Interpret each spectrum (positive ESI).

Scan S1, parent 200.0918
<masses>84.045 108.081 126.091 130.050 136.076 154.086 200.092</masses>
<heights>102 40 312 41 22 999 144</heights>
<assignment>"C4H6NO+" "C7H10N+ loss of C2H4O4" "C7H12NO+ loss of C2H2O3" "C5H8NO3+ loss of C4H6O" "" "C8H12NO2+ loss of CH2O2" "precursor"</assignment>
-> Ion formula C9H14NO4+; adduct and structure open. Class: Carboxylic acids and derivatives. Elutes at 1.6 min.

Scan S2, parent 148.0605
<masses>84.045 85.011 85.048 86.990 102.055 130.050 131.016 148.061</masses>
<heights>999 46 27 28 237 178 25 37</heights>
<assignment>"C4H6NO+ loss of CH2O2 + H2O" "" "" "" "C4H8NO2+ loss of CH2O2" "C5H8NO3+ loss of H2O" "" "precursor"</assignment>
-> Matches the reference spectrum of glutamic acid. Formula C5H9NO4, ion [M+H]+, structure NC(CCC(=O)O)C(=O)O. Belongs to Organic acids and derivatives / Carboxylic acids and derivatives. Elutes at 1.6 min.

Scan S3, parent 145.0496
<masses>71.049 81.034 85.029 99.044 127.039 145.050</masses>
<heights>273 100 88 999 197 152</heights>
<assignment>"C4H7O+ loss of C2H2O3" "C5H5O+ loss of CH2O2 + H2O" "C4H5O2+ loss of C2H4O2" "C5H7O2+ loss of CH2O2" "C6H7O3+ loss of H2O" "precursor"</assignment>
-> Ion formula C6H9O4+; adduct and structure open. Elutes at 1.6 min.

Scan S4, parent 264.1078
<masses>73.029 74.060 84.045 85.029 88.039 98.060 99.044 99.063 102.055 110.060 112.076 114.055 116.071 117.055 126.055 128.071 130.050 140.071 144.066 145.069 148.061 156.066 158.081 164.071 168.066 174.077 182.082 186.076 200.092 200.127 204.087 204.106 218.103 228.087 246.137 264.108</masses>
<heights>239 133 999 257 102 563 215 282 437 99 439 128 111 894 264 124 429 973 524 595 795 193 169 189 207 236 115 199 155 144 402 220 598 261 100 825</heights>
<assignment>"C3H5O2+" "C3H8NO+" "C4H6NO+" "C4H5O2+" "C3H6NO2+" "C5H8NO+" "C5H7O2+" "" "C4H8NO2+" "C6H8NO+" "C6H10NO+" "C5H8NO2+" "C5H10NO2+" "C5H9O3+" "C6H8NO2+" "C6H10NO2+" "C5H8NO3+" "C7H10NO2+" "C6H10NO3+" "" "C5H10NO4+" "C7H10NO3+" "C7H12NO3+" "C9H10NO2+" "C8H10NO3+ loss of C2H8O4" "C7H12NO4+ loss of C3H6O3" "C9H12NO3+ loss of CH6O4" "C8H12NO4+ loss of C2H6O3" "C9H14NO4+ loss of CH2O2 + H2O" "" "C8H14NO5+ loss of C2H4O2" "" "C9H16NO5+ loss of CH2O2" "C10H14NO5+ loss of 2 H2O" "" "precursor"</assignment>
-> Ion C10H18NO7+, likely [M+H]+ of C10H17NO7; structure open. Elutes at 1.5 min.
Possible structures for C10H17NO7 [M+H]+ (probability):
  CC(O)C(NC(CCCC(=O)O)C(=O)O)C(=O)O, p=22%
  something else, p=78%

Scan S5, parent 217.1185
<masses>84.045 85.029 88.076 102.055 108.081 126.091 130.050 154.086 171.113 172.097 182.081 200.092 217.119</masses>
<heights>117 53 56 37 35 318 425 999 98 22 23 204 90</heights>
<assignment>"C4H6NO+" "C4H5O2+" "C4H10NO+" "" "" "C7H12NO+ loss of C2H5NO3" "C5H8NO3+ loss of C4H9NO" "C8H12NO2+ loss of CH5NO2" "C8H15N2O2+ loss of CH2O2" "" "" "C9H14NO4+ loss of NH3" "precursor"</assignment>
-> Ion C9H17N2O4+, likely [M+H]+ of C9H16N2O4; structure open. Class: Carboxylic acids and derivatives. Elutes at 1.5 min.
Possible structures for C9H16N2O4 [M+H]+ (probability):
  CC(=O)C(C)NC(CCC(N)=O)C(=O)O (in silico), p=15%
  5-amino-2-morpholin-4-yl-5-oxopentanoic acid, NC(=O)CCC(C(=O)O)N1CCOCC1, p=13%
  something else, p=72%

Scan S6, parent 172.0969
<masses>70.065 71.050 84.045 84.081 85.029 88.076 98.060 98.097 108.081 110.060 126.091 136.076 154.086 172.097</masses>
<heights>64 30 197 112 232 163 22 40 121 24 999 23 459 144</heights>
<assignment>"" "" "C4H6NO+ loss of C4H8O2" "" "C4H5O2+ loss of C4H9NO" "" "" "C6H12N+ loss of C2H2O3" "C7H10N+ loss of CH2O2 + H2O" "" "C7H12NO+ loss of CH2O2" "" "C8H12NO2+ loss of H2O" "precursor"</assignment>
-> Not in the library, but it fragments like a known compound (CCCNC(CCC(=O)O)C(=O)O) offset by -18.0106 = -H2O. Ion formula C8H14NO3+. The link is tentative. Elutes at 1.7 min.

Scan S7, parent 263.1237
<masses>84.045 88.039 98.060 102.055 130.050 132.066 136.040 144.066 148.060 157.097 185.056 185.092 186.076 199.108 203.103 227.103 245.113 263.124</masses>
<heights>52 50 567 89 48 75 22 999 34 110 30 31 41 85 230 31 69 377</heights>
<assignment>"C4H6NO+" "C3H6NO2+" "C5H8NO+" "C4H8NO2+" "C5H8NO3+" "C5H10NO3+" "" "C6H10NO3+" "" "C7H13N2O2+" "" "" "C8H12NO4+ loss of C2H7NO2" "C9H15N2O3+ loss of CH2O2 + H2O" "C8H15N2O4+ loss of C2H4O2" "" "C10H17N2O5+ loss of H2O" "precursor"</assignment>
-> Ion C10H19N2O6+, likely [M+H]+ of C10H18N2O6; structure open. Class: Carboxylic acids and derivatives. Elutes at 1.5 min.

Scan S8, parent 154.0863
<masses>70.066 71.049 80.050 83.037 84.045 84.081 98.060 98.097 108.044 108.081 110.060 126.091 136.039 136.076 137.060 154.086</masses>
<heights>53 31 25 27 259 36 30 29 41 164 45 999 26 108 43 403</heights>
<assignment>"C4H8N+ loss of C4H4O2" "" "" "" "C4H6NO+ loss of C4H6O" "" "" "" "C6H6NO+ loss of C2H6O" "C7H10N+ loss of CH2O2" "C6H8NO+ loss of C2H4O" "C7H12NO+ loss of CO" "" "C8H10NO+ loss of H2O" "C8H9O2+ loss of NH3" "precursor"</assignment>
-> Ion formula C8H12NO2+; adduct and structure open. Elutes at 1.6 min.

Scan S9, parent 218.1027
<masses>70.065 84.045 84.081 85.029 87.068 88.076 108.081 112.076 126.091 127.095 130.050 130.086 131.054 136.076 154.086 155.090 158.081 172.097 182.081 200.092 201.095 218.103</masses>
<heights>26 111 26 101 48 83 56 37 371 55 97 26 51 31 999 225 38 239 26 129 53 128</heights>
<assignment>"" "C4H6NO+" "" "C4H5O2+" "" "C4H10NO+" "C7H10N+" "" "C7H12NO+ loss of C2H4O4" "" "C5H8NO3+ loss of C4H8O2" "" "" "" "C8H12NO2+ loss of CH2O2 + H2O" "" "" "C8H14NO3+ loss of CH2O2" "" "C9H14NO4+ loss of H2O" "" "precursor"</assignment>
-> Ion formula C9H16NO5+; adduct and structure open. Class: Carboxylic acids and derivatives. Elutes at 1.5 min.

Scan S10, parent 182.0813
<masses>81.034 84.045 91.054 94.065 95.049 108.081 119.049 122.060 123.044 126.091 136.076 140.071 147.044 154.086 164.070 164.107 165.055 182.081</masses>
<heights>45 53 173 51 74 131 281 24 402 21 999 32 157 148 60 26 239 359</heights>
<assignment>"C5H5O+" "C4H6NO+ loss of C5H6O2" "C7H7+ loss of C2H5NO3" "C6H8N+ loss of C3H4O3" "C6H7O+ loss of C3H5NO2" "C7H10N+ loss of C2H2O3" "C8H7O+ loss of CH5NO2" "" "C7H7O2+ loss of C2H5NO" "" "C8H10NO+ loss of CH2O2" "" "C9H7O2+ loss of H2O + NH3" "C8H12NO2+ loss of CO" "C9H10NO2+ loss of H2O" "" "C9H9O3+ loss of NH3" "precursor"</assignment>
-> Ion formula C9H12NO3+; adduct and structure open. Class: Carboxylic acids and derivatives. May be an in-source fragment. Elutes at 1.5 min.

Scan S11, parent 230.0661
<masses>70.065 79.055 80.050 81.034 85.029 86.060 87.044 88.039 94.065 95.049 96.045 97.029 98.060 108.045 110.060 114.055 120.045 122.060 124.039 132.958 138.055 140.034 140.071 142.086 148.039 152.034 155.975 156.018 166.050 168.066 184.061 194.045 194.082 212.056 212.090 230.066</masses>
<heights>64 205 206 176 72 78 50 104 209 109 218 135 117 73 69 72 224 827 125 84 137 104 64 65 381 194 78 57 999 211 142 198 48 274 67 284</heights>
<assignment>"C4H8N+" "C6H7+" "C5H6N+" "C5H5O+" "C4H5O2+" "C4H8NO+" "C4H7O2+" "C3H6NO2+" "C6H8N+" "C6H7O+" "C5H6NO+" "C5H5O2+" "C5H8NO+" "C6H6NO+" "C6H8NO+" "C5H8NO2+" "C7H6NO+" "C7H8NO+" "C6H6NO2+" "" "C7H8NO2+ loss of C2H4O4" "C6H6NO3+ loss of C3H6O3" "C7H10NO2+ loss of C2H2O4" "C7H12NO2+ loss of C2O4" "C8H6NO2+ loss of CH6O4" "C7H6NO3+ loss of C2H6O3" "" "" "C8H8NO3+ loss of CH2O2 + H2O" "C8H10NO3+ loss of CH2O3" "C8H10NO4+ loss of CH2O2" "C9H8NO4+ loss of 2 H2O" "" "C9H10NO5+ loss of H2O" "" "precursor"</assignment>
-> Ion formula C9H12NO6+; adduct and structure open. Elutes at 1.6 min.

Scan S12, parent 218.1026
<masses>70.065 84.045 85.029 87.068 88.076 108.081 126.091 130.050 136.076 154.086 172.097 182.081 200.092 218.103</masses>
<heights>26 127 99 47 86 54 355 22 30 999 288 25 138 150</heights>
<assignment>"" "C4H6NO+" "C4H5O2+" "" "C4H10NO+" "C7H10N+" "C7H12NO+ loss of C2H4O4" "" "" "C8H12NO2+ loss of CH2O2 + H2O" "C8H14NO3+ loss of CH2O2" "" "C9H14NO4+ loss of H2O" "precursor"</assignment>
-> Ion C9H16NO5+, likely [M+H]+ of C9H15NO5; structure open. Class: Carboxylic acids and derivatives. Elutes at 1.6 min.
Possible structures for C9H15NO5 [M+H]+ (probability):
  CC(=O)C(C)NC(CCC(=O)O)C(=O)O (in silico), p=18%
  something else, p=82%

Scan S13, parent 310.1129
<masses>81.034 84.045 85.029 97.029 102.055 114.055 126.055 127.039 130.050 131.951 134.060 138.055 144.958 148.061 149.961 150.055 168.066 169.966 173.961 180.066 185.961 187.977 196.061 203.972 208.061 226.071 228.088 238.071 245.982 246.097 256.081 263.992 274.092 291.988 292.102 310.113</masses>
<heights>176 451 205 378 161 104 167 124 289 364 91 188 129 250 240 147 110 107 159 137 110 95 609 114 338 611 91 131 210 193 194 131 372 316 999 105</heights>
<assignment>"C5H5O+" "C4H6NO+" "C4H5O2+" "C5H5O2+" "C4H8NO2+" "C5H8NO2+" "C6H8NO2+" "C6H7O3+" "C5H8NO3+" "" "C8H8NO+" "C7H8NO2+" "" "C5H10NO4+" "" "C8H8NO2+" "C8H10NO3+" "" "" "C9H10NO3+" "" "" "C9H10NO4+" "" "C10H10NO4+" "C10H12NO5+ loss of CH8O4" "C10H14NO5+ loss of CH6O4" "C11H12NO5+ loss of H8O4" "" "C10H16NO6+ loss of CH2O2 + H2O" "C11H14NO6+ loss of 3 H2O" "" "C11H16NO7+ loss of 2 H2O" "" "C11H18NO8+ loss of H2O" "precursor"</assignment>
-> Ion C11H20NO9+, likely [M+H]+ of C11H19NO9; structure open. Elutes at 1.6 min.
Possible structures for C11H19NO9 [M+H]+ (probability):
  O=CC(NC(CCC(=O)O)C(=O)O)C(O)C(O)C(O)CO, p=8%
  4-amino-6,8,9,10,11-pentahydroxy-5,7-dioxoundecanoic acid, NC(CCC(=O)O)C(=O)C(O)C(=O)C(O)C(O)C(O)CO, p=5%
  something else, p=87%

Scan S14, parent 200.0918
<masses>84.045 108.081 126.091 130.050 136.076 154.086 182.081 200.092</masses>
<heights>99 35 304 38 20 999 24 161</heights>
<assignment>"C4H6NO+" "" "C7H12NO+ loss of C2H2O3" "" "" "C8H12NO2+ loss of CH2O2" "" "precursor"</assignment>
-> Ion formula C9H14NO4+; adduct and structure open. Class: Carboxylic acids and derivatives. Elutes at 1.5 min.

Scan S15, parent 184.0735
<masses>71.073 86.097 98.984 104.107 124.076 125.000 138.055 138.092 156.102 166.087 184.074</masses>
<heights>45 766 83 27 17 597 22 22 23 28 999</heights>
<assignment>"" "C5H12N+ loss of H3PO4" "H4O4P+ loss of C5H11N" "C5H14NO+ choline" "" "C2H6O4P+ loss of C3H9N" "" "" "" "" "precursor"</assignment>
-> Level 2: Phosphocholine | C5H15NO4P | [M]+ | [N+](C)(C)(C)CCOP(=O)(O)O. Belongs to Organonitrogen compounds. Elutes at 1.5 min.

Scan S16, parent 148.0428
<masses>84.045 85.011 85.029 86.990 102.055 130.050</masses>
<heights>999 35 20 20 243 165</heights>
<assignment>"C4H6NO+ loss of CH4OS" "" "" "" "C4H8NO2+ loss of CH2S" ""</assignment>
-> Ion formula C5H10NO2S+; adduct and structure open. Class: Carboxylic acids and derivatives. Elutes at 1.5 min.

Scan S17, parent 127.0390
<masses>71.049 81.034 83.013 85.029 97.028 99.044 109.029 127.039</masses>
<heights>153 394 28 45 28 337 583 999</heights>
<assignment>"C4H7O+ loss of C2O2" "C5H5O+ loss of CH2O2" "C4H3O2+ loss of C2H4O" "C4H5O2+ loss of C2H2O" "" "C5H7O2+ loss of CO" "C6H5O2+ loss of H2O" "precursor"</assignment>
-> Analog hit: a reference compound | Cc1cc(O)c(C)o1 | [M+H]+ | delta +13.9793 | +O -H2. That gives C6H6O3 ([M+H]+). Suggests CH2 oxidized to a carbonyl. The link is tentative. Elutes at 1.6 min.

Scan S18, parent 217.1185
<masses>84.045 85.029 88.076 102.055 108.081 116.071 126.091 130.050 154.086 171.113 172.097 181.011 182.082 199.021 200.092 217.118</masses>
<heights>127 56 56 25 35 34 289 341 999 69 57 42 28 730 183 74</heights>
<assignment>"C4H6NO+" "C4H5O2+" "C4H10NO+" "" "" "" "C7H12NO+ loss of C2H5NO3" "C5H8NO3+ loss of C4H9NO" "C8H12NO2+ loss of CH5NO2" "C8H15N2O2+ loss of CH2O2" "C8H14NO3+ loss of CH3NO" "" "" "" "C9H14NO4+ loss of NH3" "precursor"</assignment>
-> Ion C9H17N2O4+, likely [M+H]+ of C9H16N2O4; structure open. Class: Carboxylic acids and derivatives. Elutes at 1.6 min.
Possible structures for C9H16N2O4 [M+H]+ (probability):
  CC(=O)C(C)NC(CCC(N)=O)C(=O)O (in silico), p=15%
  5-amino-2-morpholin-4-yl-5-oxopentanoic acid, NC(=O)CCC(C(=O)O)N1CCOCC1, p=13%
  something else, p=72%

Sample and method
Sample origin: Solanum lycopersicum
MS platform: Q Exactive
Extract: methanol-water (1:1)
Material: Locular Tissue
Method: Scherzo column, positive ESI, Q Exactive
Study: Tomato Endophyte Positive Mode
